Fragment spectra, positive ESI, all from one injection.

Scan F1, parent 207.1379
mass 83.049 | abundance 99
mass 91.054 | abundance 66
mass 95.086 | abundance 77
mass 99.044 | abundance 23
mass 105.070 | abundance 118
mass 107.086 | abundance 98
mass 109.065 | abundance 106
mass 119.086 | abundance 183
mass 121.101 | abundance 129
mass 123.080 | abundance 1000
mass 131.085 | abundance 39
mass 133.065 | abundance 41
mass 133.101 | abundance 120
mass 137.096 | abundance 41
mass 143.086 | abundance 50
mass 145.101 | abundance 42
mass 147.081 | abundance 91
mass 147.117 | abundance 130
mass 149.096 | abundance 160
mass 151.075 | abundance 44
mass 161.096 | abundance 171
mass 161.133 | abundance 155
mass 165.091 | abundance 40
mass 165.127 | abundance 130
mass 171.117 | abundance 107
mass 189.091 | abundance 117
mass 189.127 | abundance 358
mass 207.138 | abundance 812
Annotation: The ion is C13H19O2+. Retention 6.1 min.
Fragment ions: 207.138 C13H19O2+ (precursor); 189.127 C13H17O+ (H2O lost); 171.117 C13H15+ (2 H2O lost); 165.127 C11H17O+ (C2H2O lost); 165.091 C10H13O2+ (C3H6 lost); 161.133 C12H17+ (CH2O2 lost); 161.096 C11H13O+ (C2H6O lost); 151.075 C9H11O2+ (C4H8 lost); 149.096 C10H13O+ (C3H6O lost); 147.117 C11H15+ (C2H4O2 lost); 147.081 C10H11O+ (C3H8O lost); 143.086 C11H11+ (C2H8O2 lost); 137.096 C9H13O+ (C4H6O lost); 133.101 C10H13+ (C3H6O2 lost); 133.065 C9H9O+ (C4H10O lost); 123.080 C8H11O+ (C5H8O lost); 121.101 C9H13+ (C4H6O2 lost); 119.086 C9H11+ (C4H8O2 lost); 109.065 C7H9O+ (C6H10O lost); 107.086 C8H11+ (C5H8O2 lost); 105.070 C8H9+ (C5H10O2 lost); 95.086 C7H11+ (C6H8O2 lost); 91.054 C7H7+ (C6H12O2 lost); 83.049 C5H7O+ (C8H12O lost)
Candidates for C13H18O2 [M+H]+, with the chance of each: 4-Oxo-b-ionone, CC(=O)C=CC1=C(C)C(=O)CCC1(C)C (8%); 3,5,5-trimethyl-4-[(E)-3-oxobut-1-enyl]cyclohex-2-en-1-one, CC(=O)C=CC1C(C)=CC(=O)CC1(C)C (5%); CC1=CCC2(O1)C(C)=CC(=O)CC2(C)C (5%); none of these (82%)

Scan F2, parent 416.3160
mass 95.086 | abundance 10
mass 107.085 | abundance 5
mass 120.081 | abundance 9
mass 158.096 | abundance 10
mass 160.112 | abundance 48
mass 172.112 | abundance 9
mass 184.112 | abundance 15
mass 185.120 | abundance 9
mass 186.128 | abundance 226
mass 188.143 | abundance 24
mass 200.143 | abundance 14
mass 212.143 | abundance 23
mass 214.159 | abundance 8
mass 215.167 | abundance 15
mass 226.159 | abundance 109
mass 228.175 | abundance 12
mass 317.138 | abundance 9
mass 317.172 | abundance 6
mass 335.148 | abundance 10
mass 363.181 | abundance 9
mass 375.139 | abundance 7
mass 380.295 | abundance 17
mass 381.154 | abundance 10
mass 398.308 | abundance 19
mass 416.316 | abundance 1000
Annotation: The ion is C26H42NO3+. Retention 6.2 min.
Fragment ions: 416.316 C26H42NO3+ (precursor); 380.295 C26H38NO+ (2 H2O lost); 228.175 C16H22N+ (C10H20O3 lost); 226.159 C16H20N+ (C10H22O3 lost); 212.143 C15H18N+; 200.143 C14H18N+; 188.143 C13H18N+; 186.128 C13H16N+; 184.112 C13H14N+; 160.112 C11H14N+; 158.096 C11H12N+; 95.086 C7H11+

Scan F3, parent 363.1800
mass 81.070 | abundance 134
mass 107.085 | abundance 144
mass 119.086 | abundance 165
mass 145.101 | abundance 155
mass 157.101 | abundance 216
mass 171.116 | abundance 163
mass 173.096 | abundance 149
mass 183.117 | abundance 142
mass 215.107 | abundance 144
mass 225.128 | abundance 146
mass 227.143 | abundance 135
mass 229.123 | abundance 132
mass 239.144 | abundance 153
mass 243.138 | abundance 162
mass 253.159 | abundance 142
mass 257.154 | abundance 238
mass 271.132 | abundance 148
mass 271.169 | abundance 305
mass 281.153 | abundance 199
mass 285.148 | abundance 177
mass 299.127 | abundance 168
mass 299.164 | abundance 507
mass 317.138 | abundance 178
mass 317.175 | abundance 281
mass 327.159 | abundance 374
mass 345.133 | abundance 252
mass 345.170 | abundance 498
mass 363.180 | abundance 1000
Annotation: The ion is C20H27O6+. Retention 6.2 min.
Fragment ions: 363.180 C20H27O6+ (precursor); 345.170 C20H25O5+ (H2O lost); 327.159 C20H23O4+ (2 H2O lost); 317.175 C19H25O4+ (CH2O2 lost); 317.138 C18H21O5+ (C2H6O lost); 299.164 C19H23O3+ (CH2O2 + H2O lost); 299.127 C18H19O4+ (C2H8O2 lost); 285.148 C18H21O3+ (C2H6O3 lost); 281.153 C19H21O2+ (CH6O4 lost); 271.169 C18H23O2+ (C2H4O4 lost); 271.132 C17H19O3+ (C3H8O3 lost); 257.154 C17H21O2+ (C3H6O4 lost); 253.159 C18H21O+ (C2H6O5 lost); 243.138 C16H19O2+ (C4H8O4 lost); 229.123 C15H17O2+ (C5H10O4 lost); 227.143 C16H19O+ (C4H8O5 lost); 225.128 C16H17O+ (C4H10O5 lost); 215.107 C14H15O2+ (C6H12O4 lost); 183.117 C14H15+ (C6H12O6 lost); 173.096 C12H13O+ (C8H14O5 lost); 171.116 C13H15+ (C7H12O6 lost); 157.101 C12H13+; 119.086 C9H11+; 107.085 C8H11+; 81.070 C6H9+

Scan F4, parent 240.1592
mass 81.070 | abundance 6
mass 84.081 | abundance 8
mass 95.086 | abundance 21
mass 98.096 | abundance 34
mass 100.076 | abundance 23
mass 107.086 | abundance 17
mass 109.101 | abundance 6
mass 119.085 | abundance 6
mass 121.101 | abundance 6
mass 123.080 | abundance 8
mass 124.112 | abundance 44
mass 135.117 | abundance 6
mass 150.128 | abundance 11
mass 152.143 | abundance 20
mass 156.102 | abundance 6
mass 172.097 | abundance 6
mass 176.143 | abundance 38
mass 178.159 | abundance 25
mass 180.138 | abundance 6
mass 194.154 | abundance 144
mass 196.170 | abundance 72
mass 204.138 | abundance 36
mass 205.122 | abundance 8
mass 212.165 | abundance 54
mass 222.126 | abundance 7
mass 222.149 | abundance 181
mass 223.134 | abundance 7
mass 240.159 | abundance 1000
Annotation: The ion is C13H22NO3+. Retention 6.2 min.
Fragment ions: 240.159 C13H22NO3+ (precursor); 223.134 C13H19O3+ (NH3 lost); 222.149 C13H20NO2+ (H2O lost); 212.165 C12H22NO2+ (CO lost); 205.122 C13H17O2+ (H2O + NH3 lost); 204.138 C13H18NO+ (2 H2O lost); 196.170 C12H22NO+ (CO2 lost); 194.154 C12H20NO+ (CH2O2 lost); 178.159 C12H20N+ (CH2O3 lost); 176.143 C12H18N+ (CH2O2 + H2O lost); 152.143 C10H18N+ (C3H4O3 lost); 150.128 C10H16N+ (C3H6O3 lost); 124.112 C8H14N+ (C5H8O3 lost); 123.080 C8H11O+ (C5H11NO2 lost); 107.086 C8H11+ (C5H11NO3 lost); 100.076 C5H10NO+ (C8H12O2 lost); 98.096 C6H12N+ (C7H10O3 lost); 95.086 C7H11+ (C6H11NO3 lost); 84.081 C5H10N+ (C8H12O3 lost)

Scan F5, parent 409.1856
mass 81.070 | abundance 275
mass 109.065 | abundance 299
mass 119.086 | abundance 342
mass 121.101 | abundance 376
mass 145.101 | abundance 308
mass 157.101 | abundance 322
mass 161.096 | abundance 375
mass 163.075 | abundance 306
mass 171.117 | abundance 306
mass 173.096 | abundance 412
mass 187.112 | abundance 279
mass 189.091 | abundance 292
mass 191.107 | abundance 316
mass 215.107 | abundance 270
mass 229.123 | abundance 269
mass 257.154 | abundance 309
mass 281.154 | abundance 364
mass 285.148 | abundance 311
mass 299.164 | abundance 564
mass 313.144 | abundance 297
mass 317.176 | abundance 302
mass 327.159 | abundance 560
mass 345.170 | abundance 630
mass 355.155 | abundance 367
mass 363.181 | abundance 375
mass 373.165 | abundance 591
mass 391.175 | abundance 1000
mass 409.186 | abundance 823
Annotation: Ion C21H29O8+, likely [M+H]+ of C21H28O8; structure open. Retention 6.3 min.
Fragment ions: 409.186 C21H29O8+ (precursor); 391.175 C21H27O7+ (H2O lost); 373.165 C21H25O6+ (2 H2O lost); 363.181 C20H27O6+ (CH2O2 lost); 355.155 C21H23O5+ (3 H2O lost); 345.170 C20H25O5+ (CH2O2 + H2O lost); 327.159 C20H23O4+ (CH6O4 lost); 317.176 C19H25O4+ (C2H4O4 lost); 313.144 C19H21O4+ (C2H8O4 lost); 299.164 C19H23O3+ (C2H6O5 lost); 285.148 C18H21O3+ (C3H8O5 lost); 281.154 C19H21O2+ (C2H8O6 lost); 257.154 C17H21O2+ (C4H8O6 lost); 229.123 C15H17O2+ (C6H12O6 lost); 215.107 C14H15O2+ (C7H14O6 lost); 191.107 C12H15O2+; 189.091 C12H13O2+; 187.112 C13H15O+; 173.096 C12H13O+; 171.117 C13H15+; 163.075 C10H11O2+; 161.096 C11H13O+; 157.101 C12H13+; 121.101 C9H13+; 119.086 C9H11+; 109.065 C7H9O+; 81.070 C6H9+

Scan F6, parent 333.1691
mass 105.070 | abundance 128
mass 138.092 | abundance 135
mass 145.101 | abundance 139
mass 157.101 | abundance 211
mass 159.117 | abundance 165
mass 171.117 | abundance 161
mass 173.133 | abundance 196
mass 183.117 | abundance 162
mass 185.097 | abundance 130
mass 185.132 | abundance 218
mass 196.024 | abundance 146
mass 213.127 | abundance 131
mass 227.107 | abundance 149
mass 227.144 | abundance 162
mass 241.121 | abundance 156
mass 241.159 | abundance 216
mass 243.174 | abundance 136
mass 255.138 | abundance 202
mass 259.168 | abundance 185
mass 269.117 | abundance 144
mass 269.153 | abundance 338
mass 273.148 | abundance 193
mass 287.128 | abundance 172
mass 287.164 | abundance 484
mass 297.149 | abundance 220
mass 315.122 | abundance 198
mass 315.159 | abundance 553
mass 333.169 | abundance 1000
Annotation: The ion is C19H25O5+. Retention 6.3 min.
Fragment ions: 333.169 C19H25O5+ (precursor); 315.159 C19H23O4+ (H2O lost); 297.149 C19H21O3+ (2 H2O lost); 287.164 C18H23O3+ (CH2O2 lost); 287.128 C17H19O4+ (C2H6O lost); 273.148 C17H21O3+ (C2H4O2 lost); 269.153 C18H21O2+ (CH2O2 + H2O lost); 269.117 C17H17O3+ (C2H8O2 lost); 255.138 C17H19O2+ (C2H6O3 lost); 243.174 C17H23O+ (C2H2O4 lost); 241.159 C17H21O+ (C2H4O4 lost); 241.121 C16H17O2+ (C3H8O3 lost); 227.144 C16H19O+ (C3H6O4 lost); 227.107 C15H15O2+ (C4H10O3 lost); 213.127 C15H17O+ (C4H8O4 lost); 185.132 C14H17+ (C5H8O5 lost); 185.097 C13H13O+ (C6H12O4 lost); 183.117 C14H15+ (C5H10O5 lost); 173.133 C13H17+ (C6H8O5 lost); 171.117 C13H15+ (C6H10O5 lost); 159.117 C12H15+ (C7H10O5 lost); 157.101 C12H13+ (C7H12O5 lost); 105.070 C8H9+

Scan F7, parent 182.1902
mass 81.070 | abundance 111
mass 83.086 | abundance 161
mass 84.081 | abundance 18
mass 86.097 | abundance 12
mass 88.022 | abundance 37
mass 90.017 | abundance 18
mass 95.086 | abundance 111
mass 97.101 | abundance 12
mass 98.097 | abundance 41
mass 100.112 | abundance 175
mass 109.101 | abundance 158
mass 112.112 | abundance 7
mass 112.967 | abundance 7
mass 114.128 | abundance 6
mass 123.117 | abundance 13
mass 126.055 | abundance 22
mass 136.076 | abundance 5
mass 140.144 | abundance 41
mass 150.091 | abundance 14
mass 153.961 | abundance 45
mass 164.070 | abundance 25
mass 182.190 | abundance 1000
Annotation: The ion is C12H24N+. Likely class: Organonitrogen compounds. Retention 6.3 min.
Fragment ions: 182.190 C12H24N+ (precursor); 140.144 C9H18N+ (C3H6 lost); 123.117 C9H15+ (C3H9N lost); 112.112 C7H14N+ (C5H10 lost); 109.101 C8H13+ (C4H11N lost); 100.112 C6H14N+ (C6H10 lost); 98.097 C6H12N+ (C6H12 lost); 97.101 C7H13+ (C5H11N lost); 95.086 C7H11+ (C5H13N lost); 86.097 C5H12N+ (C7H12 lost); 84.081 C5H10N+ (C7H14 lost); 83.086 C6H11+ (C6H13N lost); 81.070 C6H9+ (C6H15N lost)

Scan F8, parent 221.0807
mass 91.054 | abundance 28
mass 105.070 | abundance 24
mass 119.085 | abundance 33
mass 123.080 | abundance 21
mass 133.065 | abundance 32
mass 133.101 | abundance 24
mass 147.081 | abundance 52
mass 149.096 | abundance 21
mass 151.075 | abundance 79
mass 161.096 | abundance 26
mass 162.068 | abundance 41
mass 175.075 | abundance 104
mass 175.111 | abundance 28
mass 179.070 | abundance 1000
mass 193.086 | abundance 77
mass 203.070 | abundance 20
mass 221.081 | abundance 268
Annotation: The ion is C12H13O4+. Retention 6.3 min.
Fragment ions: 221.081 C12H13O4+ (precursor); 193.086 C11H13O3+ (CO lost); 179.070 C10H11O3+ (C2H2O lost); 175.075 C11H11O2+ (CH2O2 lost); 151.075 C9H11O2+ (C3H2O2 lost); 147.081 C10H11O+ (C2H2O3 lost)

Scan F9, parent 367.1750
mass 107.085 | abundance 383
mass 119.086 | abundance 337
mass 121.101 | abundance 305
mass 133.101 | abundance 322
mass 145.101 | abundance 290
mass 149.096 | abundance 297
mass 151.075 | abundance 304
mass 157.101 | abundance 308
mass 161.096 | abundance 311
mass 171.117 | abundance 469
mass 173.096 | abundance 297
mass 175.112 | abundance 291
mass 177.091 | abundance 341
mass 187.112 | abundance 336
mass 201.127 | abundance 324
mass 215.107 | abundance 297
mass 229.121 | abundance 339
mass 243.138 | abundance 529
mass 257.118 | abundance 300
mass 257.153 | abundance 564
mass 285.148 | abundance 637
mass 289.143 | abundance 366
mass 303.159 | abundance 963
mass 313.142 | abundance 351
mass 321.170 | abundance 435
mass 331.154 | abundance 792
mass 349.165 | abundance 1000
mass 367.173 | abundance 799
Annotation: The ion is C19H27O7+. Retention 6.3 min.
Fragment ions: 367.173 C19H27O7+ (precursor); 349.165 C19H25O6+ (H2O lost); 331.154 C19H23O5+ (2 H2O lost); 321.170 C18H25O5+ (CH2O2 lost); 313.142 C19H21O4+ (3 H2O lost); 303.159 C18H23O4+ (CH2O2 + H2O lost); 289.143 C17H21O4+ (C2H6O3 lost); 285.148 C18H21O3+ (CH6O4 lost); 257.153 C17H21O2+ (C2H6O5 lost); 257.118 C16H17O3+ (C3H10O4 lost); 243.138 C16H19O2+ (C3H8O5 lost); 215.107 C14H15O2+ (C5H12O5 lost); 201.127 C14H17O+ (C5H10O6 lost); 187.112 C13H15O+ (C6H12O6 lost); 177.091 C11H13O2+ (C8H14O5 lost); 175.112 C12H15O+ (C7H12O6 lost); 173.096 C12H13O+ (C7H14O6 lost); 171.117 C13H15+ (C6H12O7 lost); 161.096 C11H13O+; 157.101 C12H13+; 151.075 C9H11O2+; 149.096 C10H13O+; 133.101 C10H13+; 121.101 C9H13+; 119.086 C9H11+; 107.085 C8H11+

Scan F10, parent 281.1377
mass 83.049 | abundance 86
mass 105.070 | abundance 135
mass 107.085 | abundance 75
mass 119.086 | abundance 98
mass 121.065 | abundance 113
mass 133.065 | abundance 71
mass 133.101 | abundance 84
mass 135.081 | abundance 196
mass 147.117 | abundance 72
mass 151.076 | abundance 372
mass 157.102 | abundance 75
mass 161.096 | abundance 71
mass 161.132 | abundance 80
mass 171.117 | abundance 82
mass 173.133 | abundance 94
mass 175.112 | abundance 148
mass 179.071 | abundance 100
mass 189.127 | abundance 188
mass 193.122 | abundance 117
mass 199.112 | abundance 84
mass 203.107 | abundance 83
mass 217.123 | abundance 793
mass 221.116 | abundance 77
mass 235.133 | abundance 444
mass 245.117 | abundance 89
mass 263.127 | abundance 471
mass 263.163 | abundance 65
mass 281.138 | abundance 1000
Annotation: Ion C15H21O5+, likely [M+H]+ of C15H20O5; structure open. Retention 6.3 min.
Fragment ions: 281.138 C15H21O5+ (precursor); 263.127 C15H19O4+ (H2O lost); 245.117 C15H17O3+ (2 H2O lost); 235.133 C14H19O3+ (CH2O2 lost); 217.123 C14H17O2+ (CH2O2 + H2O lost); 203.107 C13H15O2+ (C2H6O3 lost); 199.112 C14H15O+ (CH6O4 lost); 193.122 C12H17O2+ (C3H4O3 lost); 189.127 C13H17O+ (C2H4O4 lost); 179.071 C10H11O3+ (C5H10O2 lost); 175.112 C12H15O+ (C3H6O4 lost); 173.133 C13H17+ (C2H4O5 lost); 171.117 C13H15+ (C2H6O5 lost); 161.132 C12H17+ (C3H4O5 lost); 161.096 C11H13O+ (C4H8O4 lost); 157.102 C12H13+ (C3H8O5 lost); 151.076 C9H11O2+ (C6H10O3 lost); 147.117 C11H15+ (C4H6O5 lost); 135.081 C9H11O+ (C6H10O4 lost); 133.101 C10H13+ (C5H8O5 lost); 133.065 C9H9O+ (C6H12O4 lost); 121.065 C8H9O+ (C7H12O4 lost); 119.086 C9H11+ (C6H10O5 lost); 107.085 C8H11+ (C7H10O5 lost); 105.070 C8H9+ (C7H12O5 lost); 83.049 C5H7O+ (C10H14O4 lost)

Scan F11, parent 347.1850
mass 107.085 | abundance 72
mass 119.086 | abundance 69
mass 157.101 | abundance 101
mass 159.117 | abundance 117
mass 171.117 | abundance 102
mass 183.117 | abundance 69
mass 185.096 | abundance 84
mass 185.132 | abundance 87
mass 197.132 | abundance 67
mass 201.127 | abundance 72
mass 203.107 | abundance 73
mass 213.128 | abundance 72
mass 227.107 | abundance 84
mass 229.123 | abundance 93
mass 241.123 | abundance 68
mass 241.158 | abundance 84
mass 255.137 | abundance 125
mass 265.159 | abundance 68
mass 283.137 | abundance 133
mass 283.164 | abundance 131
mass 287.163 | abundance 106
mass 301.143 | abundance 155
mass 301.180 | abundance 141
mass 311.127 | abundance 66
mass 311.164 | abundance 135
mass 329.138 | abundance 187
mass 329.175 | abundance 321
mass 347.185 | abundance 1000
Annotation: The ion is C20H27O5+. Retention 6.5 min.
Fragment ions: 347.185 C20H27O5+ (precursor); 329.175 C20H25O4+ (H2O lost); 311.164 C20H23O3+ (2 H2O lost); 301.180 C19H25O3+ (CH2O2 lost); 301.143 C18H21O4+ (C2H6O lost); 287.163 C18H23O3+ (C2H4O2 lost); 265.159 C19H21O+ (CH6O4 lost); 255.137 C17H19O2+ (C3H8O3 lost); 241.158 C17H21O+ (C3H6O4 lost); 241.123 C16H17O2+ (C4H10O3 lost); 229.123 C15H17O2+ (C5H10O3 lost); 227.107 C15H15O2+ (C5H12O3 lost); 213.128 C15H17O+ (C5H10O4 lost); 203.107 C13H15O2+ (C7H12O3 lost); 201.127 C14H17O+ (C6H10O4 lost); 197.132 C15H17+ (C5H10O5 lost); 185.132 C14H17+ (C6H10O5 lost); 185.096 C13H13O+ (C7H14O4 lost); 183.117 C14H15+ (C6H12O5 lost); 171.117 C13H15+ (C7H12O5 lost); 159.117 C12H15+ (C8H12O5 lost); 157.101 C12H13+ (C8H14O5 lost); 119.086 C9H11+; 107.085 C8H11+

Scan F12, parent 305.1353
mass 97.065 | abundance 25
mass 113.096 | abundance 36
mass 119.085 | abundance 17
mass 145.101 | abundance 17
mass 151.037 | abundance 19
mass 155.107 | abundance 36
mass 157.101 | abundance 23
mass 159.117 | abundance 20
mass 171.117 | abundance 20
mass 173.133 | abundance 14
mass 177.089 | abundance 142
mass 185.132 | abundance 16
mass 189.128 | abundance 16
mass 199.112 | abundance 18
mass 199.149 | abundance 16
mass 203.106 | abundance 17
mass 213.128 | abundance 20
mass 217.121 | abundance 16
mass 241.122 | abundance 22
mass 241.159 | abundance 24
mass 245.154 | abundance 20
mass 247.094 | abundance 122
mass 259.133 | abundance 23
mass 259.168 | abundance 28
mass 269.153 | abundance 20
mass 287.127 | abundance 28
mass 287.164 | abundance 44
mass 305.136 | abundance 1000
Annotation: Ion C15H22NaO5+, likely [M+Na]+ of C15H22O5; structure open. Retention 6.5 min.
Fragment ions: 305.136 C15H22NaO5+ (precursor); 247.094 C12H16NaO4+ (C3H6O lost); 213.128 C15H17O+ (H5NaO4 lost); 203.106 C13H15O2+ (C2H7NaO3 lost); 199.112 C14H15O+ (CH7NaO4 lost); 189.128 C13H17O+ (C2H5NaO4 lost); 185.132 C14H17+ (CH5NaO5 lost); 177.089 C9H14NaO2+ (C6H8O3 lost); 173.133 C13H17+ (C2H5NaO5 lost); 171.117 C13H15+ (C2H7NaO5 lost); 159.117 C12H15+ (C3H7NaO5 lost); 157.101 C12H13+ (C3H9NaO5 lost); 155.107 C9H15O2+ (C6H7NaO3 lost); 151.037 C6H8NaO3+ (C9H14O2 lost); 119.085 C9H11+ (C6H11NaO5 lost); 113.096 C7H13O+ (C8H9NaO4 lost); 97.065 C6H9O+

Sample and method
Source given for the study: environmental samples
Instrument: Q Exactive
Study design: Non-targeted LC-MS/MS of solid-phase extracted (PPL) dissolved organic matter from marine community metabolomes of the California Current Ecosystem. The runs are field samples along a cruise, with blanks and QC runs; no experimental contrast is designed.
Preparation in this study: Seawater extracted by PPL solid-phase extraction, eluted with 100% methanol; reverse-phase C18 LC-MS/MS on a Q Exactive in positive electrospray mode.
Material: seawater dissolved organic matter
Extract: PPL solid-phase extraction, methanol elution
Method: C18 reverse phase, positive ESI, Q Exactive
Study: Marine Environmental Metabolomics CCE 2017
